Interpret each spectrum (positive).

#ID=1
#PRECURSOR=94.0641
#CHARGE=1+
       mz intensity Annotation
   50.015       999
   51.022       375 C4H3+ (C2H5N lost)
   51.997        11
   52.021        52
   52.939        21
   62.014       103
   66.035        82
   73.006        23
   74.014        47
Result: The ion is C6H8N+. (p = 0.99). Eluted at 81 s.

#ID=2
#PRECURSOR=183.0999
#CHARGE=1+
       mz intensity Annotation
   51.022       693   C4H3+
   53.001       457   C3HO+
   53.038       390   C4H5+
   54.047       185
   63.022       999   C5H3+
   64.027       263
   65.037       201   C5H5+
   76.030       217
   77.039       596   C6H5+
   78.044       171
   79.056       203
   92.024       159
   96.021       184
  130.065       276
Result: Ion C10H15O3+, likely [M+H]+ of C10H14O3; structure open. (p = 0.93). Eluted at 99 s.

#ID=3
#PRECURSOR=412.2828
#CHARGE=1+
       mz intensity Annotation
   55.053       999   C4H7+
   67.052       298   C5H7+
   77.037       162   C6H5+
   79.053       474   C6H7+
   81.070       320   C6H9+
   91.053       813   C7H7+
   92.055       191
   93.068       468   C7H9+
  105.070       464   C8H9+
  119.084       262  C9H11+
  128.060       341
  129.069       245  C10H9+
  142.075       223
  145.097       158
Result: Ion formula probably C26H38NO3+. This ion alone may not settle the call. (p = 0.71). Eluted at 103 s.

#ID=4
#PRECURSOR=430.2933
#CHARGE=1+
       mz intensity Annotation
   55.054       999   C4H7+
   67.053       699   C5H7+
   76.036       417
   79.052       403   C6H7+
   81.068       463   C6H9+
   91.053       963   C7H7+
   93.068       364   C7H9+
   95.083       296
  105.067       868
  117.067       360
  119.083       324
  121.095       357
  131.083       442
  142.074       436
Result: The ion is C26H40NO4+. This ion alone may not settle the call. (p = 0.92). Eluted at 104 s.

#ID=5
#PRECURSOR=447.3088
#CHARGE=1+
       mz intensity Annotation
   55.054       764   C4H7+
   67.053       529   C5H7+
   79.053       817   C6H7+
   81.069       481   C6H9+
   91.053       999   C7H7+
   93.069       773   C7H9+
   95.085       431  C7H11+
  105.069       847   C8H9+
  107.083       480
  117.069       365   C9H9+
  119.083       716
  131.085       510 C10H11+
  143.083       612 C11H11+
  145.098       393
Result: Ion C27H43O5+, likely [M+H]+ of C27H42O5; structure open. Likely class: Steroids and steroid derivatives. (p = 0.86). Eluted at 130 s.

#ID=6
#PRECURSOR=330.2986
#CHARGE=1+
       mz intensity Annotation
   55.019       191  C3H3O+
   56.047       163
   56.056       198
   57.069       799   C4H9+
   58.077       247
   70.065       999  C4H8N+
   74.061       161 C3H8NO+
   86.056        98
   87.043       975 C4H7O2+
   88.068       181
  107.083       115
  159.063       145
  255.822       134
  259.084        98
Result: The ion is C19H40NO3+. (p = 1.00). Eluted at 136 s.

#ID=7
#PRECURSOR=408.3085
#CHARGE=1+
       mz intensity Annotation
   55.053       466   C4H7+
   67.053       880   C5H7+
   77.041       289
   79.054       954   C6H7+
   81.068       817   C6H9+
   91.053       856   C7H7+
   93.068       999   C7H9+
  105.069       931   C8H9+
  107.085       854  C8H11+
  117.067       439
  119.083       507
  121.096       305
  131.081       474
  145.099       423
Result: The ion is C24H42NO4+. (p = 1.00). Eluted at 138 s.

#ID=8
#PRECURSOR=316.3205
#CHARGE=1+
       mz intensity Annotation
   53.038        55   C4H5+
   55.017        44  C3H3O+
   55.040       128
   55.052       116
   57.068       999   C4H9+
   58.064       142  C3H8N+
   58.072       137
   60.045       100 C2H6NO+
   70.065       624  C4H8N+
   81.067        32
   88.074       175 C4H10NO+
  102.090        21
  128.045        39
  246.906        22
Result: The ion is C19H42NO2+. (p = 0.96). Eluted at 143 s.
Ranked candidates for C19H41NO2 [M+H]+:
- 2-[2-hydroxyethyl(pentadecyl)amino]ethanol, CCCCCCCCCCCCCCCN(CCO)CCO 0.26
- not listed 0.74

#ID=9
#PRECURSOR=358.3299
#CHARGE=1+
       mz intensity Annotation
   56.047       161
   57.035       201
   57.069       593   C4H9+
   58.062       270
   60.043       432 C2H6NO+
   70.064       999  C4H8N+
   71.047       861  C4H7O+
   81.067       161
   87.045       456 C4H7O2+
   88.073       156
  102.088       329
  113.075       142
  115.073       241
  315.707       153
Result: The ion is C21H44NO3+. (p = 0.98). Eluted at 151 s.

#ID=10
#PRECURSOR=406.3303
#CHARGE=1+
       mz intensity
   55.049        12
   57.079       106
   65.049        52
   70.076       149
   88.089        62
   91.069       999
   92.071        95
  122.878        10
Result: No confident match or formula. Eluted at 155 s.

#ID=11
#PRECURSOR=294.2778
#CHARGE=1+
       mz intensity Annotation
   53.037       172   C4H5+
   55.019        47  C3H3O+
   55.054       999   C4H7+
   56.047        78
   58.024        58
   58.064        58  C3H8N+
   65.035        45
   66.044        53
   67.054       266   C5H7+
   69.069        52   C5H9+
   70.074       139
   77.039        46   C6H5+
   79.054        83   C6H7+
   81.067        91
Result: The ion is C19H36NO+. (p = 1.00). Eluted at 157 s.

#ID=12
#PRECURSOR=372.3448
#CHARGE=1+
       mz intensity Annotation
   57.035        18
   57.069       999   C4H9+
   58.073       102
   68.050        19
   70.063        50  C4H8N+
   71.060        45
   73.027       314 C3H5O2+
   81.071        23
   93.069        40   C7H9+
  128.057        25
  129.088        42
  165.022        21
  241.240        35
  242.073        20
Result: The ion is C22H46NO3+. Likely class: Fatty Acyls. (p = 0.99). Eluted at 159 s.

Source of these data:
Organism or sample type: Antarctic bacteria
Instrument: Agilent QTOF
Preparation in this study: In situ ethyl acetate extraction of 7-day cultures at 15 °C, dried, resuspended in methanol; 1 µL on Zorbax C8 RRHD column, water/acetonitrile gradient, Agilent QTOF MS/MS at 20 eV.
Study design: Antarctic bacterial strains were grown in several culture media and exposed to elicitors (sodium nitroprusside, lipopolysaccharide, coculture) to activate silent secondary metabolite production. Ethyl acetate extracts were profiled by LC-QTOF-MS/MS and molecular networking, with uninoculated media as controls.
Medium: CGA
Data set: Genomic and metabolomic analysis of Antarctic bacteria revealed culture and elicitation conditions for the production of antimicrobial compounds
